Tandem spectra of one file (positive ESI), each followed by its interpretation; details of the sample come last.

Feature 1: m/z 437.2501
strong (>30%): 110.0718 [C5H8N3+] 178.1328 [C10H16N3+] 187.1055 223.1543 251.1493
medium (5-30%): 138.0675 141.0622 141.1023 [C7H13N2O+] 156.0790 183.0707 185.0788 206.1260 [C6H16N5O3+] 219.0380 221.0613 224.1569 234.1200 [C7H16N5O4+] 300.1954 330.1837 [C18H24N3O3+]
Annotation: Ion C20H33N6O5+, likely [M+H]+ of C20H32N6O5; structure open. Estimated probability 0.90. Retention 0.7 min.
Candidates for C20H32N6O5 [M+H]+, with the chance of each: CCC(C)C(NC(=O)C(N)Cc1cnc[nH]1)C(=O)N1CCCC1C(=O)NC(C)C(=O)O (in silico), p=0.09; CC(C)CC(NC(=O)C(N)Cc1cnc[nH]1)C(=O)N1CCCC1C(=O)NC(C)C(=O)O (in silico), p=0.04; none of these, p=0.87

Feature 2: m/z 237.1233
strong (>30%): 120.0812 [C8H10N+]
medium (5-30%): 103.0562 [C8H7+] 118.0629 121.0839 136.9269 156.0029 185.0828 219.0422
weak (<5%): 93.0691 106.9331 115.0911 120.1190 148.0618 165.0090 189.1146 193.9257 200.0942 211.9447
Annotation: Ion C12H17N2O3+, likely [M+H]+ of C12H16N2O3; structure open. Estimated probability 0.94. Retention 0.7 min.

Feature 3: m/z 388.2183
strong (>30%): 129.0976 132.1022 [C6H14NO2+] 136.0778 141.0676 [C6H9N2O2+] 152.0328 158.0927 [C6H12N3O2+] 169.0600 [C7H9N2O3+] 186.0873 [C7H12N3O3+] 187.1043 212.1044 [C9H14N3O3+]
medium (5-30%): 99.0545 [C4H7N2O+] 157.0585 185.0560 [C7H9N2O4+] 204.1394 [C13H18NO+] 237.1239 [C12H17N2O3+] 239.1443 240.1005 325.1864 [C15H25N4O4+ (CH5NO2 lost)]
Annotation: Ion C16H30N5O6+, likely [M+H]+ of C16H29N5O6; structure open. Estimated probability 0.94. Retention 0.9 min.

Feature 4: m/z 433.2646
strong (>30%): 173.1286 [C8H17N2O2+] 187.1083 [C8H15N2O3+]
medium (5-30%): 120.0810 [C8H10N+] 128.1070 [C7H14NO+] 155.1147 174.1311 176.1064 [C11H14NO+] 185.1656 [C10H21N2O+] 201.1241 [C9H17N2O3+] 215.1401 [C10H19N2O3+] 221.1250 [C7H17N4O4+] 233.1478 [C10H21N2O4+]
weak (<5%): 101.0699 [C4H9N2O+] 188.1119 202.1222 [C13H16NO+] 213.1586 314.2046 329.1731 [C15H25N2O6+]
Annotation: Ion C19H37N4O7+, likely [M+H]+ of C19H36N4O7; structure open. Estimated probability 0.96. Retention 1.8 min.

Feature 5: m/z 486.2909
strong (>30%): 187.1078 [C8H15N2O3+] 274.1387
medium (5-30%): 157.0990 [C7H13N2O2+] 178.0467 [C4H8N3O5+] 185.0927 [C8H13N2O3+] 185.1654 [C10H21N2O+] 186.1697 188.1096 213.1570 225.0746 275.1393 282.1801 300.1944 323.1066 340.8589 370.1154 370.2339 445.0261
Annotation: Ion C22H40N5O7+, likely [M+H]+ of C22H39N5O7; structure open. Estimated probability 0.94. Retention 2.0 min.
Candidates for C22H39N5O7 [M+H]+, with the chance of each: CC(C)CC(NC(=O)C(N)C(C)C)C(=O)NC(CO)C(=O)N1CCCC1C(=O)NC(C)C(=O)O, p=0.30; CCC(C)C(NC(=O)C(N)C(C)C)C(=O)NC(CO)C(=O)N1CCCC1C(=O)NC(C)C(=O)O (in silico), p=0.05; none of these, p=0.65

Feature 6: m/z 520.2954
strong (>30%): 171.0767 [C7H11N2O3+] 185.1656 [C10H21N2O+] 189.0861 [C7H13N2O4+] 215.1384 [C10H19N2O3+] 270.1434
medium (5-30%): 116.0753 143.0814 [C6H11N2O2+] 161.0940 [C6H13N2O3+] 164.1165 [C9H14N3+] 173.1257 197.1230 [C5H17N4O4+] 213.1582 220.1042 [C6H14N5O4+] 233.1505 [C10H21N2O4+] 234.1508 [C14H20NO2+] 242.1460 [C6H20N5O5+] 288.1530 289.1568
Annotation: Ion C22H42N5O9+, likely [M+H]+ of C22H41N5O9; structure open. Estimated probability 0.93. Retention 2.3 min.
Candidates for C22H41N5O9 [M+H]+, with the chance of each: Seryl-Threonyl-Valyl-Leucyl-Threonine, CC(C)CC(NC(=O)C(NC(=O)C(NC(=O)C(N)CO)C(C)O)C(C)C)C(=O)NC(C(=O)O)C(C)O, p=0.17; none of these, p=0.83

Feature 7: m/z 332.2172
strong (>30%): 173.1278 [C8H17N2O2+]
medium (5-30%): 101.0722 [C4H9N2O+] 110.0962 [C7H12N+] 128.1074 [C7H14NO+] 129.1056 155.1169 [C8H15N2O+] 174.1320 201.1223 [C9H17N2O3+] 205.9884
weak (<5%): 224.0016 231.1718 [C11H23N2O3+]
Annotation: Ion C15H30N3O5+, likely [M+H]+ of C15H29N3O5; structure open. Class: Carboxylic acids and derivatives. Estimated probability 0.94. Retention 2.3 min.

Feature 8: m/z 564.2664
strong (>30%): 187.1069 [C8H15N2O3+] 249.1225
medium (5-30%): 120.0815 [C8H10N+] 153.1041 [C8H13N2O+] 181.0931 [C4H13N4O4+] 187.1476 [C14H19+] 188.1123 199.1087 [C9H15N2O3+] 231.1127 [C13H15N2O2+] 232.1131 [C17H14N+] 250.1301 259.1091 270.1420 277.1181 [C14H17N2O4+] 288.1521 332.1641 378.1619
weak (<5%): 156.0727
Annotation: Ion C26H38N5O9+, likely [M+H]+ of C26H37N5O9; structure open. Class: Polypeptides. Estimated probability 0.96. Retention 2.8 min.
Candidates for C26H37N5O9 [M+H]+, with the chance of each: CC(NC(=O)C1CCCN1C(=O)C(NC(=O)C(Cc1ccccc1)NC(=O)C(N)CCC(=O)O)C(C)O)C(=O)O (in silico), p=0.20; none of these, p=0.80

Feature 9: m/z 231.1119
strong (>30%): 144.0770 158.0967 [C11H12N+ (C2H3NO2 lost)]
medium (5-30%): 118.0629 129.0677 [C5H9N2O2+] 130.0666 [C9H8N+] 142.0681 143.0722 144.1050 146.0588 [C9H8NO+ (C4H7NO lost)] 154.0656 [C11H8N+ (C2H7NO2 lost)] 156.0794 [C11H10N+ (C2H5NO2 lost)] 157.0888 159.1012 168.0817 [C12H10N+ (CH5NO2 lost)] 169.0846 170.0673 196.0805 214.0899
Annotation: Composition C13H15N2O2+; not identified further. Estimated probability 0.96. Retention 2.9 min.
Candidates for C13H14N2O2 [M+H]+, with the chance of each: Tetrahydroharman-3-carboxylic acid, CC1NC(C(=O)O)Cc2c1[nH]c1ccccc21, p=0.34; CC1(C(=O)O)NCCc2c1[nH]c1ccccc21, p=0.04; none of these, p=0.62

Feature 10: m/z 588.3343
strong (>30%): 157.1326 [C8H17N2O+] 185.1279 [C9H17N2O2+] 186.0866 [C7H12N3O3+] 216.0977 287.1347 471.2563
medium (5-30%): 158.0913 189.1241 [C8H17N2O3+] 198.0871 [C8H12N3O3+] 242.1123 268.1656 [C13H22N3O3+] 286.1761 341.1808 382.2059 387.1853 400.2215 404.2114 472.2577
Annotation: Ion C25H46N7O9+, likely [M+H]+ of C25H45N7O9; structure open. Estimated probability 0.99. Retention 3.1 min.

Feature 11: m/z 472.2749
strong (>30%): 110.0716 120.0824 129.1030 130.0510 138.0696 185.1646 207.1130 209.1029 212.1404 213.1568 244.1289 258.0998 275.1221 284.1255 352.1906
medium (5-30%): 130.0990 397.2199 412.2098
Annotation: Not annotated. Retention 3.3 min.

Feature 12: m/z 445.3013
strong (>30%): 199.1804 [C11H23N2O+] 227.1756 [C12H23N2O2+]
medium (5-30%): 120.0673 [C4H10NO3+] 185.1642 [C10H21N2O+] 200.1823 201.1222 [C9H17N2O3+] 213.1604 [C11H21N2O2+] 219.1335 [C9H19N2O4+] 228.1782 326.2419 [C17H32N3O3+]
weak (<5%): 314.2072
Annotation: Ion C21H41N4O6+, likely [M+H]+ of C21H40N4O6; structure open. Estimated probability 0.98. Retention 3.3 min.

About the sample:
Sample origin: Homo sapiens
Acquired on: maXis
Study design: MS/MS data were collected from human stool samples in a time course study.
Method: maXis instrument, MS/MS
Material: stool
Title: Human Stool Study from Human Stool
Tags: Human, Time Course, Stool
MassIVE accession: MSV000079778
